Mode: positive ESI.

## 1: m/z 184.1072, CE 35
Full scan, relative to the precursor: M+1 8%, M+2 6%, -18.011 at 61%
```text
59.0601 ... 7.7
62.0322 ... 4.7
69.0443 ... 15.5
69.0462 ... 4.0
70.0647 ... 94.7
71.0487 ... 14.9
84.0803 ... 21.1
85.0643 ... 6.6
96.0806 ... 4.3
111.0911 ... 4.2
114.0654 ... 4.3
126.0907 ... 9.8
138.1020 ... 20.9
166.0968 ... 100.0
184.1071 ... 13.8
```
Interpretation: Composition C8H14N3O2+; not identified further. Eluted at 3.8 min.
Fragment ions: 59.0601 = C2H7N2+ | 69.0443 = C3H5N2+ | 70.0647 = C4H8N+ | 71.0487 = C4H7O+ | 84.0803 = C5H10N+ | 85.0643 = C5H9O+ (loss of C3H5N3O) | 96.0806 = C6H10N+ (loss of C2H4N2O2) | 111.0911 = C6H11N2+ (loss of C2H3NO2) | 114.0654 = C4H8N3O+ (loss of C4H6O) | 126.0907 = C7H12NO+ (loss of CH2N2O) | 138.1020 = C7H12N3+ (loss of CH2O2) | 166.0968 = C8H12N3O+ (loss of H2O) | 184.1071 = C8H14N3O2+ (precursor)

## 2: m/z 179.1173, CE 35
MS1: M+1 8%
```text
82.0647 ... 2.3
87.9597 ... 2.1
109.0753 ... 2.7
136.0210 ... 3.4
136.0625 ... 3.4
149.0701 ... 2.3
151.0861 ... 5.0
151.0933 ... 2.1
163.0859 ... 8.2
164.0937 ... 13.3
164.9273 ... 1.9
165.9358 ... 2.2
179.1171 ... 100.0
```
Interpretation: Composition C10H15N2O+; not identified further. Eluted at 3.7 min.
Fragment ions: 82.0647 = C5H8N+ (loss of C5H7NO) | 109.0753 = C6H9N2+ (loss of C4H6O) | 136.0625 = C7H8N2O+• | 149.0701 = C8H9N2O+ (loss of C2H6) | 151.0861 = C8H11N2O+ (loss of C2H4) | 163.0859 = C9H11N2O+ (loss of CH4) | 164.0937 = C9H12N2O+• | 179.1171 = C10H15N2O+ (precursor)

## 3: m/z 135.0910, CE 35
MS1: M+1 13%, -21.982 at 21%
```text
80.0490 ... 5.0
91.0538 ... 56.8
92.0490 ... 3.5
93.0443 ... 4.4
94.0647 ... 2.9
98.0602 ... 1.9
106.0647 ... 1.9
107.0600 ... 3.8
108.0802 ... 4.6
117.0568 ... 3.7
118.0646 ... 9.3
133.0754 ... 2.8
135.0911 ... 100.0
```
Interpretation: Ion C8H11N2+, likely [M+H]+ of C8H10N2; structure open. Eluted at 3.8 min.
Fragment ions: 80.0490 = C5H6N+ (loss of C3H5N) | 91.0538 = C7H7+ (loss of CH4N2) | 92.0490 = C6H6N+ (loss of C2H5N) | 93.0443 = C5H5N2+ (loss of C3H6) | 94.0647 = C6H8N+ (loss of C2H3N) | 107.0600 = C6H7N2+ (loss of C2H4) | 108.0802 = C7H10N+ (loss of HCN) | 118.0646 = C8H8N+ (loss of NH3) | 135.0911 = C8H11N2+ (precursor)
Ranked candidates for C8H10N2 [M+H]+: 0.46 Benzeneethanimidamide, N=C(N)Cc1ccccc1 | 0.54 other

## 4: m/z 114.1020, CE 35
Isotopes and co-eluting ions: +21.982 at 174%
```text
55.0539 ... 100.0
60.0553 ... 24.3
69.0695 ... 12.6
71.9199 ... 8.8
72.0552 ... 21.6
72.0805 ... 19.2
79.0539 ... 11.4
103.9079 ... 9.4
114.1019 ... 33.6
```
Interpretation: Ion C5H12N3+, likely [M+H]+ of C5H11N3; structure open. Eluted at 3.8 min.
Fragment ions: 55.0539 = C4H7+ (loss of CH5N3) | 72.0805 = C4H10N+ (loss of CH2N2) | 114.1019 = C5H12N3+ (precursor)
Ranked candidates for C5H11N3 [M+H]+: 0.34 2-but-3-enylguanidine, C=CCCN=C(N)N | 0.05 2-(cyclopropylmethyl)guanidine, NC(N)=NCC1CC1 | 0.61 other

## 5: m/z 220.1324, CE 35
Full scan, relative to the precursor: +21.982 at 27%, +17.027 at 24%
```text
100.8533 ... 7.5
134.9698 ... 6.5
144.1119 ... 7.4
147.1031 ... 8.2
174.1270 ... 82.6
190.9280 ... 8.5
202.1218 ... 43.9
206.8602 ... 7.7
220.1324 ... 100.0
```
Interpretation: Ion C13H18NO2+, likely [M+H]+ of C13H17NO2; structure open. Eluted at 3.8 min.
Fragment ions: 174.1270 = C12H16N+ (loss of CH2O2) | 202.1218 = C13H16NO+ (loss of H2O) | 220.1324 = C13H18NO2+ (precursor)
Ranked candidates for C13H17NO2 [M+H]+: 0.44 Pethidinic acid, CN1CCC(C(=O)O)(c2ccccc2)CC1 | 0.56 other

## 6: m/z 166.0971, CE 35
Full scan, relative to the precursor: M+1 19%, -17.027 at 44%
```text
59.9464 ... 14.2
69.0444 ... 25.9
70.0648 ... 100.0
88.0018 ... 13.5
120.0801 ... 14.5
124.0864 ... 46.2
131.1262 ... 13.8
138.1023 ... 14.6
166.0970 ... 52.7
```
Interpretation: Composition C8H12N3O+; not identified further. Eluted at 3.8 min.
Fragment ions: 69.0444 = C3H5N2+ (loss of C5H7NO) | 70.0648 = C4H8N+ (loss of C4H4N2O) | 124.0864 = C6H10N3+ (loss of C2H2O) | 138.1023 = C7H12N3+ (loss of CO) | 166.0970 = C8H12N3O+ (precursor)

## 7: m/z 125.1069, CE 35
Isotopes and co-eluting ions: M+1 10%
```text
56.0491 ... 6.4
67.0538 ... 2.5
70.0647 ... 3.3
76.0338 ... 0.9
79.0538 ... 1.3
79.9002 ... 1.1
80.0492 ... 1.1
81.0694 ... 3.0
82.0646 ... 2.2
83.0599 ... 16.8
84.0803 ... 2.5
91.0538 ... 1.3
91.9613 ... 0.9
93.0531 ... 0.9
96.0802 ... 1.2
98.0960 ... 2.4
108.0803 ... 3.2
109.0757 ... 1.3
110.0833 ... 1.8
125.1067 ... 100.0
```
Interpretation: Composition C7H13N2+; not identified further. Eluted at 3.8 min.
Fragment ions: 56.0491 = C3H6N+ (loss of C4H7N) | 67.0538 = C5H7+ (loss of C2H6N2) | 70.0647 = C4H8N+ (loss of C3H5N) | 79.0538 = C6H7+ (loss of CH6N2) | 80.0492 = C5H6N+ (loss of C2H7N) | 81.0694 = C6H9+ (loss of CH4N2) | 82.0646 = C5H8N+ (loss of C2H5N) | 83.0599 = C4H7N2+ (loss of C3H6) | 84.0803 = C5H10N+ (loss of C2H3N) | 96.0802 = C6H10N+ (loss of CH3N) | 98.0960 = C6H12N+ (loss of HCN) | 108.0803 = C7H10N+ (loss of NH3) | 109.0757 = C6H9N2+ (loss of CH4) | 125.1067 = C7H13N2+ (precursor)

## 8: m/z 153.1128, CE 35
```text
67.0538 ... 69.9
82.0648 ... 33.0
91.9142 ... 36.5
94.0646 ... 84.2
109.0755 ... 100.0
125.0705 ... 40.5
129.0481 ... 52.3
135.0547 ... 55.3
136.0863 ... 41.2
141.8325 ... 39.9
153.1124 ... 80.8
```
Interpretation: Composition C7H13N4+; not identified further. Eluted at 3.8 min.
Fragment ions: 67.0538 = C5H7+ (loss of C2H6N4) | 82.0648 = C5H8N+ (loss of C2H5N3) | 94.0646 = C6H8N+ (loss of CH5N3) | 109.0755 = C6H9N2+ (loss of CH4N2) | 136.0863 = C7H10N3+ (loss of NH3) | 153.1124 = C7H13N4+ (precursor)

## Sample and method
Species: Homo sapiens
Mass spectrometer: Obitrap ID-X Tribrid
Sample metadata: time: 219 days post-mortem; clinical group: deceased body donor; material: tibial bone; decomposition stage: Skeletonised; method: HILIC, positive ESI, metabolomics
Title: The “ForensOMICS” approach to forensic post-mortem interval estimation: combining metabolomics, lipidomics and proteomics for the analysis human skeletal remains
